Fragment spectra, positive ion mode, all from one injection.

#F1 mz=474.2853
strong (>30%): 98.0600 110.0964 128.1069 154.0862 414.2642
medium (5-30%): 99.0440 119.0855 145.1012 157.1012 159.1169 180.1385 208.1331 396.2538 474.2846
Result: The ion is C27H40NO6+. Confidence 1.00. Retention 552 s.
Peak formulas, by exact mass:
98.0600: C5H8NO+
99.0440: C5H7O2+
110.0964: C7H12N+
119.0855: C9H11+
128.1069: C7H14NO+
145.1012: C11H13+
154.0862: C8H12NO2+
157.1012: C12H13+
159.1169: C12H15+
180.1385: C11H18NO+
208.1331: C12H18NO2+
396.2538: C25H34NO3+
414.2642: C25H36NO4+
474.2846: precursor

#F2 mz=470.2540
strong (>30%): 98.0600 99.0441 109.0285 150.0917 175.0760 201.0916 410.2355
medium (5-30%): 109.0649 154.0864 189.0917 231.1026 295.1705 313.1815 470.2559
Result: The ion is C27H36NO6+. May be an in-source fragment. Confidence 0.99. Retention 554 s.
Peak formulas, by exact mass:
98.0600: C5H8NO+
99.0441: C5H7O2+
109.0285: C6H5O2+
109.0649: C7H9O+
150.0917: C9H12NO+
154.0864: C8H12NO2+
175.0760: C11H11O2+
189.0917: C12H13O2+
201.0916: C13H13O2+
295.1705: C20H23O2+
470.2559: precursor

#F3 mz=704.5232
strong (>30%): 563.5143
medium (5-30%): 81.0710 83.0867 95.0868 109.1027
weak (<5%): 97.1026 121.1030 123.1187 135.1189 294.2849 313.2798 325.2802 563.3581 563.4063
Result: The ion is C38H75NO8P+. Class: Glycerophospholipids. Confidence 0.91. Retention 554 s.
Peak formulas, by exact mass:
563.5143: C33H72O4P+

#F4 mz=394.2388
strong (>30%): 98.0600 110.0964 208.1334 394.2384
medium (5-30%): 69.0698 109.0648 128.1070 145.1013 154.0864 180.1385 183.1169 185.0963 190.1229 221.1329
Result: Level 4: C25H32NO3+. Retention 555 s.
Peak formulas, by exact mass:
69.0698: C5H9+
98.0600: C5H8NO+
109.0648: C7H9O+
110.0964: C7H12N+
128.1070: C7H14NO+
145.1013: C11H13+
154.0864: C8H12NO2+
180.1385: C11H18NO+
183.1169: C14H15+
185.0963: C13H13O+
190.1229: C12H16NO+
208.1334: C12H18NO2+
221.1329: C17H17+
394.2384: precursor

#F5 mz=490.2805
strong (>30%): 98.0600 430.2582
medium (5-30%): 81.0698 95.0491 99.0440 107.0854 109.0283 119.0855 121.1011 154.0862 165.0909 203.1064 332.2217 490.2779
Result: C27H40NO7+; most likely C27H39NO7 as [M+H]+. No structure assigned. Confidence 0.78. Retention 556 s.
Peak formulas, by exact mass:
81.0698: C6H9+
95.0491: C6H7O+
98.0600: C5H8NO+
99.0440: C5H7O2+
107.0854: C8H11+
109.0283: C6H5O2+
119.0855: C9H11+
121.1011: C9H13+
154.0862: C8H12NO2+
165.0909: C10H13O2+
203.1064: C13H15O2+
332.2217: C20H30NO3+
430.2582: C25H36NO5+
490.2779: precursor
Structure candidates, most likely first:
CC(=O)OC(C)C=CC(=O)NC1CC(C)C(CC=C(C)C=CC2OC(C)(O)CC3(CO3)C2O)OC1C as [M+H-H2O]+ 18%
CC(=O)OC(C)C=CC(=O)NC1CC(C)C(CC=C(C)C=CC2OC(C)=CC3(CO3)C2O)OC1C as [M+H]+ (in silico) 3%
not listed 79%

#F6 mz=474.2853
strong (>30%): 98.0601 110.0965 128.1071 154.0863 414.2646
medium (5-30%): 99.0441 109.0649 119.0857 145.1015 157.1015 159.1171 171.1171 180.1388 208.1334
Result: The ion is C27H40NO6+. Confidence 1.00. Retention 556 s.
Peak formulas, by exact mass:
98.0601: C5H8NO+
99.0441: C5H7O2+
109.0649: C7H9O+
110.0965: C7H12N+
119.0857: C9H11+
128.1071: C7H14NO+
145.1015: C11H13+
154.0863: C8H12NO2+
157.1015: C12H13+
159.1171: C12H15+
171.1171: C13H15+
180.1388: C11H18NO+
208.1334: C12H18NO2+
414.2646: C25H36NO4+

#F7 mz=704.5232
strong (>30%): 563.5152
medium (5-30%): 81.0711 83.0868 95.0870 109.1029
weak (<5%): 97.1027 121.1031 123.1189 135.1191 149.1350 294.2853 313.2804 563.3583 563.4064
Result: The ion is C38H75NO8P+. Class: Glycerophospholipids. Confidence 0.91. Retention 558 s.
Peak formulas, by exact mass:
563.5152: C33H72O4P+

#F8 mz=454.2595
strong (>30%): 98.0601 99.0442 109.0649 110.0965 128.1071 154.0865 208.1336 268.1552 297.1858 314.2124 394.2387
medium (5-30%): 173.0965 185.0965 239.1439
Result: The ion is C27H36NO5+. Confidence 0.99. Retention 559 s.
Peak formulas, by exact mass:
98.0601: C5H8NO+
99.0442: C5H7O2+
109.0649: C7H9O+
110.0965: C7H12N+
128.1071: C7H14NO+
154.0865: C8H12NO2+
173.0965: C12H13O+
185.0965: C13H13O+
208.1336: C12H18NO2+
239.1439: C17H19O+
268.1552: C14H22NO4+
297.1858: C20H25O2+
314.2124: C20H28NO2+
394.2387: C25H32NO3+

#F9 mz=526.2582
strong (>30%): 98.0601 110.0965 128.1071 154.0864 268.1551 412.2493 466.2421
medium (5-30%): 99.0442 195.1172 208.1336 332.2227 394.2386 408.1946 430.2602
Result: C27H41ClNO7+; most likely C27H40ClNO7 as [M+H]+. No structure assigned. Confidence 0.91. Retention 559 s.
Peak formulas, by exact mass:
98.0601: C5H8NO+
99.0442: C5H7O2+
110.0965: C7H12N+
128.1071: C7H14NO+
154.0864: C8H12NO2+
195.1172: C15H15+
208.1336: C12H18NO2+
268.1551: C14H22NO4+
332.2227: C20H30NO3+
394.2386: C25H32NO3+
408.1946: C22H31ClNO4+
412.2493: C25H34NO4+
430.2602: C25H36NO5+
Structure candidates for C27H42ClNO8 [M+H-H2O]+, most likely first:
CC(=O)OC(C)C=CC(=O)NC1CC(C)C(CC=C(C)C=CC2OC(C)(O)CC(O)(CCl)C2O)OC1C 10%
not listed 90%

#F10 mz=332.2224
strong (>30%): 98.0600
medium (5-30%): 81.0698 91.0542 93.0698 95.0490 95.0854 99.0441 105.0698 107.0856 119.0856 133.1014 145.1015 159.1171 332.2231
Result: The ion is C20H30NO3+. Confidence 1.00. Possibly an in-source product of F9. Retention 560 s.
Peak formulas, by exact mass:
81.0698: C6H9+
91.0542: C7H7+
93.0698: C7H9+
95.0490: C6H7O+
95.0854: C7H11+
98.0600: C5H8NO+
99.0441: C5H7O2+
105.0698: C8H9+
107.0856: C8H11+
119.0856: C9H11+
133.1014: C10H13+
145.1015: C11H13+
159.1171: C12H15+
332.2231: precursor

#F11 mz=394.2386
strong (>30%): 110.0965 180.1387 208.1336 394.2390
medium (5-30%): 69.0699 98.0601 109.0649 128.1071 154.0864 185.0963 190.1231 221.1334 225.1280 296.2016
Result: The ion is best explained as C25H32NO3+. Co-elutes with F8, which gives this ion as a fragment: possibly formed in the source. Retention 561 s.
Peak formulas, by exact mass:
69.0699: C5H9+
98.0601: C5H8NO+
109.0649: C7H9O+
110.0965: C7H12N+
128.1071: C7H14NO+
154.0864: C8H12NO2+
180.1387: C11H18NO+
185.0963: C13H13O+
190.1231: C12H16NO+
208.1336: C12H18NO2+
221.1334: C17H17+
225.1280: C16H17O+
296.2016: C20H26NO+
394.2390: precursor

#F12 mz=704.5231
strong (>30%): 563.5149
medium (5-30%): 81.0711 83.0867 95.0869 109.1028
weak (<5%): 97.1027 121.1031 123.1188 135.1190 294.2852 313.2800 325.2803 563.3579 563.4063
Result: The ion is C38H75NO8P+. Class: Glycerophospholipids. Confidence 0.91. Retention 562 s.
Peak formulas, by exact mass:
563.5149: C33H72O4P+

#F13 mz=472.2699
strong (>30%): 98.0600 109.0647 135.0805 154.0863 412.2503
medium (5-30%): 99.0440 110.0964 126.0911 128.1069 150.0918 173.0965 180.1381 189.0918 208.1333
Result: The ion is C27H38NO6+. Confidence 1.00. Retention 563 s.
Peak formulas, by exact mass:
98.0600: C5H8NO+
99.0440: C5H7O2+
109.0647: C7H9O+
110.0964: C7H12N+
126.0911: C7H12NO+
128.1069: C7H14NO+
135.0805: C9H11O+
150.0918: C9H12NO+
154.0863: C8H12NO2+
173.0965: C12H13O+
180.1381: C11H18NO+
189.0918: C12H13O2+
208.1333: C12H18NO2+

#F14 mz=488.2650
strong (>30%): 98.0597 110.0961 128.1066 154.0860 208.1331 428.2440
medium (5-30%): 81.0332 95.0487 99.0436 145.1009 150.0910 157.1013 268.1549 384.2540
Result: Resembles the [M+H-2H2O]+ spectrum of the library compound (CC(=O)OC(C)C=CC(=O)NC1CC(C)C(CC=C(C)C=CC2OC(C)(O)CC3(CO3)C2O)OC1C, m/z 472.2694); the precursor differs by +O. 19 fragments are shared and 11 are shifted. That gives C27H38NO7+. The formula is firmer than the structure. Retention 563 s.
Peak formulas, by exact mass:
81.0332: C5H5O+
95.0487: C6H7O+
98.0597: C5H8NO+
99.0436: C5H7O2+
110.0961: C7H12N+
128.1066: C7H14NO+
145.1009: C11H13+
154.0860: C8H12NO2+
157.1013: C12H13+
208.1331: C12H18NO2+
268.1549: C14H22NO4+
428.2440: C25H34NO5+

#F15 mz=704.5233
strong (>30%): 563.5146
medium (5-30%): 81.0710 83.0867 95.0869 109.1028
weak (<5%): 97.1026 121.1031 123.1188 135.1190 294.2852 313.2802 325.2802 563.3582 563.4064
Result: The ion is C38H75NO8P+. Class: Glycerophospholipids. Confidence 0.91. Retention 566 s.
Peak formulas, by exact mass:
563.5146: C33H72O4P+

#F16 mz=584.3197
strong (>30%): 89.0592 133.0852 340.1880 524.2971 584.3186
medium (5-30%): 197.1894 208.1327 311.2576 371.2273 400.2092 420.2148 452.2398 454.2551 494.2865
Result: C31H47NNaO8+; most likely C31H47NO8 as [M+Na]+. No structure assigned. Confidence 0.98. Retention 567 s.
Peak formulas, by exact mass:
197.1894: C13H25O+
208.1327: C12H18NO2+
311.2576: C19H35O3+
340.1880: C19H27NNaO3+
400.2092: C21H31NNaO5+
420.2148: C24H31NNaO4+
452.2398: C25H35NNaO5+
454.2551: C25H37NNaO5+
494.2865: C28H41NNaO5+
524.2971: C29H43NNaO6+
584.3186: precursor

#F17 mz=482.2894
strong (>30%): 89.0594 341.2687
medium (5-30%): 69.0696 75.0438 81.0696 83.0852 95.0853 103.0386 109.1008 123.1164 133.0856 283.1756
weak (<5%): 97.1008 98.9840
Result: The ion is C22H45NO8P+. Class: Glycerophospholipids. Confidence 1.00. Retention 567 s.
Peak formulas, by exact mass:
69.0696: C5H9+
75.0438: C3H7O2+
81.0696: C6H9+
83.0852: C6H11+
89.0594: C4H9O2+
95.0853: C7H11+
97.1008: C7H13+
98.9840: H4O4P+
103.0386: C4H7O3+
109.1008: C8H13+
123.1164: C9H15+
133.0856: C6H13O3+
341.2687: C20H37O4+

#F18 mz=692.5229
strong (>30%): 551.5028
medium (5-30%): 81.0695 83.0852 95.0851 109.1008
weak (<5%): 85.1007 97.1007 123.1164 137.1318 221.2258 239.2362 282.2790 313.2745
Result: phosphatidylethanolamine; PE 32:0; C37H74NO8P; [M+H]+. Only the total of carbons and double bonds is known. Retention 570 s.
Peak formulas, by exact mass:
81.0695: C6H9+
83.0852: C6H11+
95.0851: C7H11+
109.1008: C8H13+
123.1164: C9H15+
282.2790: C18H36NO+
551.5028: C35H67O4+

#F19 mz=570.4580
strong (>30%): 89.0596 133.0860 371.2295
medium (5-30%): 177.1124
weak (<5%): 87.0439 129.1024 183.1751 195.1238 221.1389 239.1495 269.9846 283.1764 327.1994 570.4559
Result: C29H64NO9+; most likely C29H60O9 as [M+NH4]+. No structure assigned. Class: Organooxygen compounds. Confidence 0.96. Retention 572 s.
Peak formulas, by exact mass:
87.0439: C4H7O2+
89.0596: C4H9O2+
133.0860: C6H13O3+
177.1124: C8H17O4+
570.4559: precursor
Structure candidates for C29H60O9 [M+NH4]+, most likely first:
CCCCCCCCCCCC(C)OCCOCCOCCOCCOCCOCCOCCOCCO 26%
CCCCCCCCCCCCCOCCOCCOCCOCCOCCOCCOCCOCCO 14%
CCCCCCCCCCC(CC)OCCOCCOCCOCCOCCOCCOCCOCCO (in silico) 4%
CCCCCCC(CCCCCC)OCCOCCOCCOCCOCCOCCOCCOCCO (in silico) 3%
not listed 53%

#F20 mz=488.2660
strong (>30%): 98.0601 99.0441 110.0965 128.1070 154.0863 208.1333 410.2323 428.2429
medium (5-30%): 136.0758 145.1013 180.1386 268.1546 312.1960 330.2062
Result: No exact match. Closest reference: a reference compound, CC(=O)OC(C)C=CC(=O)NC1CC(C)C(CC=C(C)C=CC2OC(C)(O)CC3(CO3)C2O)OC1C ([M+H-2H2O]+ 472.2694), shifted by +15.9949 (+O). 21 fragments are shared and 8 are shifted. Ion formula C27H38NO7+. The link is tentative. Retention 573 s.
Peak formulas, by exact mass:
98.0601: C5H8NO+
99.0441: C5H7O2+
110.0965: C7H12N+
128.1070: C7H14NO+
145.1013: C11H13+
154.0863: C8H12NO2+
180.1386: C11H18NO+
208.1333: C12H18NO2+
268.1546: C14H22NO4+
330.2062: C20H28NO3+
410.2323: C25H32NO4+
428.2429: C25H34NO5+

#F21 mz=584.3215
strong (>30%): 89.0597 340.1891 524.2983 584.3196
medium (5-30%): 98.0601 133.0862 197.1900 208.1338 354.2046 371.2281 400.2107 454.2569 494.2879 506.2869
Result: C31H47NNaO8+; most likely C31H47NO8 as [M+Na]+. No structure assigned. Confidence 0.98. Retention 573 s.
Peak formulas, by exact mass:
98.0601: C5H8NO+
197.1900: C13H25O+
208.1338: C12H18NO2+
506.2869: C29H41NNaO5+
524.2983: C29H43NNaO6+
584.3196: precursor

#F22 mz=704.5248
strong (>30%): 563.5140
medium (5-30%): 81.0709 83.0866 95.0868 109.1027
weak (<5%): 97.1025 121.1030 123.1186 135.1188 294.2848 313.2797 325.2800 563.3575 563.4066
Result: The ion is C38H75NO8P+. Class: Glycerophospholipids. Confidence 0.91. Retention 573 s.
Peak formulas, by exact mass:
563.5140: C33H72O4P+

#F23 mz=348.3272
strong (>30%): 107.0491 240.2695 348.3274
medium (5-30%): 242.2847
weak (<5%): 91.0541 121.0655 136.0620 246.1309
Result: The ion is C23H42NO+. Confidence 0.99. Retention 574 s.
Peak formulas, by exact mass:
107.0491: C7H7O+
240.2695: C16H34N+
242.2847: C16H36N+
348.3274: precursor

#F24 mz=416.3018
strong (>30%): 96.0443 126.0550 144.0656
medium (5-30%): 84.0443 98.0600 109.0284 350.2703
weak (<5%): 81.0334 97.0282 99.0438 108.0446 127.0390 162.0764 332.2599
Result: Tentative composition C22H42NO6+. Confidence 0.66. Retention 575 s.
Peak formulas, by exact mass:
84.0443: C4H6NO+
96.0443: C5H6NO+
98.0600: C5H8NO+
99.0438: C5H7O2+
109.0284: C6H5O2+
126.0550: C6H8NO2+
144.0656: C6H10NO3+
350.2703: C21H36NO3+

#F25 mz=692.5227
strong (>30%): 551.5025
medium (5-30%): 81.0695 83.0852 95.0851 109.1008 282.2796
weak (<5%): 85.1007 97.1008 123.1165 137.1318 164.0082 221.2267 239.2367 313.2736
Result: [M+H]+ of PE 32:0, C37H74NO8P (rule-based lipid annotation). Sum composition; the individual chains are not resolved. Retention 576 s.
Peak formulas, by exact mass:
81.0695: C6H9+
83.0852: C6H11+
95.0851: C7H11+
109.1008: C8H13+
123.1165: C9H15+
239.2367: C16H31O+
282.2796: C18H36NO+
313.2736: C19H37O3+
551.5025: C35H67O4+

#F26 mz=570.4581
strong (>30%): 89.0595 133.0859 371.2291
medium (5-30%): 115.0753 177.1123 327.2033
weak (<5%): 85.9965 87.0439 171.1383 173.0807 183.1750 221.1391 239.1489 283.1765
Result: C29H64NO9+; most likely C29H60O9 as [M+NH4]+. No structure assigned. Class: Organooxygen compounds. Confidence 0.95. Retention 576 s.
Peak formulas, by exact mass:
87.0439: C4H7O2+
89.0595: C4H9O2+
115.0753: C6H11O2+
133.0859: C6H13O3+
171.1383: C10H19O2+
173.0807: C8H13O4+
177.1123: C8H17O4+
183.1750: C12H23O+
371.2291: C16H35O9+
Structure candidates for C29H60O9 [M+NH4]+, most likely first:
CCCCCCCCCCCC(C)OCCOCCOCCOCCOCCOCCOCCOCCO 26%
CCCCCCCCCCCCCOCCOCCOCCOCCOCCOCCOCCOCCO 14%
CCCCCCCCCCC(CC)OCCOCCOCCOCCOCCOCCOCCOCCO (in silico) 4%
CCCCCCC(CCCCCC)OCCOCCOCCOCCOCCOCCOCCOCCO (in silico) 3%
not listed 53%

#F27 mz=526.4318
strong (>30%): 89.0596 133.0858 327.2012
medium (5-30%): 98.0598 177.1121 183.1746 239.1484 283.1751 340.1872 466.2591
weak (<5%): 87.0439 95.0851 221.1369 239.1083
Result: C27H60NO8+; most likely C27H56O8 as [M+NH4]+. No structure assigned. Class: Organooxygen compounds. Confidence 0.97. Retention 576 s.
Peak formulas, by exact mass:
183.1746: C12H23O+
239.1484: C10H23O6+
283.1751: C12H27O7+
327.2012: C14H31O8+
Structure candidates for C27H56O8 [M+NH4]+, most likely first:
CCCCCCCCCCCCCOCCOCCOCCOCCOCCOCCOCCO 19%
CCCCCCCCCCCC(C)OCCOCCOCCOCCOCCOCCOCCO (in silico) 10%
not listed 71%

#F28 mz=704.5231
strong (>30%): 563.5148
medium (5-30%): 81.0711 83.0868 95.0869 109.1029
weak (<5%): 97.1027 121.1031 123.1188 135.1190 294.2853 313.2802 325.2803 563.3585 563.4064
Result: The ion is C38H75NO8P+. Class: Glycerophospholipids. Confidence 0.91. Retention 577 s.
Peak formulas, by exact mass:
563.5148: C33H72O4P+

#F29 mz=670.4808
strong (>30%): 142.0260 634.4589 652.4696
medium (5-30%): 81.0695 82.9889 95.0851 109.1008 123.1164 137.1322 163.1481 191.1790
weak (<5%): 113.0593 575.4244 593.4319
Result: Ion C37H69NO7P+; neutral C37H68NO7P, RDBE 5; structure open. Retention 580 s.
Peak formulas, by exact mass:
81.0695: C6H9+
82.9889: H4O3P+
95.0851: C7H11+
109.1008: C8H13+
123.1164: C9H15+
137.1322: C10H17+
142.0260: C2H9NO4P+
163.1481: C12H19+
191.1790: C14H23+
575.4244: C35H60O4P+
593.4319: C35H62O5P+
634.4589: C37H65NO5P+
652.4696: C37H67NO6P+

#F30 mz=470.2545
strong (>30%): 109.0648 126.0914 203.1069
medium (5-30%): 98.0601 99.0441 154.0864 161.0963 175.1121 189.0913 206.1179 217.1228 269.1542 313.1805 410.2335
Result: The ion is C27H36NO6+. Confidence 0.98. Retention 582 s.
Peak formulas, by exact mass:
98.0601: C5H8NO+
99.0441: C5H7O2+
109.0648: C7H9O+
126.0914: C7H12NO+
154.0864: C8H12NO2+
161.0963: C11H13O+
175.1121: C12H15O+
189.0913: C12H13O2+
203.1069: C13H15O2+
206.1179: C12H16NO2+
217.1228: C14H17O2+
269.1542: C18H21O2+
313.1805: C20H25O3+
410.2335: C25H32NO4+

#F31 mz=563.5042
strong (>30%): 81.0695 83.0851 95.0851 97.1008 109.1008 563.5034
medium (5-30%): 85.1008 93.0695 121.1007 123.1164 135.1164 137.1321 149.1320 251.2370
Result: The ion is C36H67O4+. Class: Glycerolipids. Confidence 0.99. Retention 583 s.
Peak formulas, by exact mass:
81.0695: C6H9+
83.0851: C6H11+
85.1008: C6H13+
93.0695: C7H9+
95.0851: C7H11+
97.1008: C7H13+
109.1008: C8H13+
121.1007: C9H13+
123.1164: C9H15+
135.1164: C10H15+
137.1321: C10H17+
149.1320: C11H17+
251.2370: C17H31O+
563.5034: precursor

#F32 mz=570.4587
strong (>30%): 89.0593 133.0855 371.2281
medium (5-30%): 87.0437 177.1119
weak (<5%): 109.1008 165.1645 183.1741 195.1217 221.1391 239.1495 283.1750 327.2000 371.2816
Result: C29H64NO9+; most likely C29H60O9 as [M+NH4]+. No structure assigned. Class: Organooxygen compounds. Confidence 0.96. Retention 583 s.
Peak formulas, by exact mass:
87.0437: C4H7O2+
89.0593: C4H9O2+
133.0855: C6H13O3+
177.1119: C8H17O4+
283.1750: C12H27O7+
327.2000: C14H31O8+
371.2281: C16H35O9+
Structure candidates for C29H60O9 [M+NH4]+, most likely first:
CCCCCCCCCCCC(C)OCCOCCOCCOCCOCCOCCOCCOCCO 26%
CCCCCCCCCCCCCOCCOCCOCCOCCOCCOCCOCCOCCO 14%
CCCCCCCCCCC(CC)OCCOCCOCCOCCOCCOCCOCCOCCO (in silico) 4%
CCCCCCC(CCCCCC)OCCOCCOCCOCCOCCOCCOCCOCCO (in silico) 3%
not listed 53%

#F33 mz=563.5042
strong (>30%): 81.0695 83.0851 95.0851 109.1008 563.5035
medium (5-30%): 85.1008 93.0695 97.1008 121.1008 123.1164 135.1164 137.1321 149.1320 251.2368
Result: The ion is C36H67O4+. Class: Glycerolipids. Confidence 0.99. Retention 587 s.
Peak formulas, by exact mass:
81.0695: C6H9+
83.0851: C6H11+
85.1008: C6H13+
93.0695: C7H9+
95.0851: C7H11+
97.1008: C7H13+
109.1008: C8H13+
121.1008: C9H13+
123.1164: C9H15+
135.1164: C10H15+
137.1321: C10H17+
149.1320: C11H17+
251.2368: C17H31O+
563.5035: precursor

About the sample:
Species: Burkholderia
MS platform: Orbitrap ID-X
Extract: butanol
Medium: M9
Method: Orbitrap ID-X LC-MS/MS
Title: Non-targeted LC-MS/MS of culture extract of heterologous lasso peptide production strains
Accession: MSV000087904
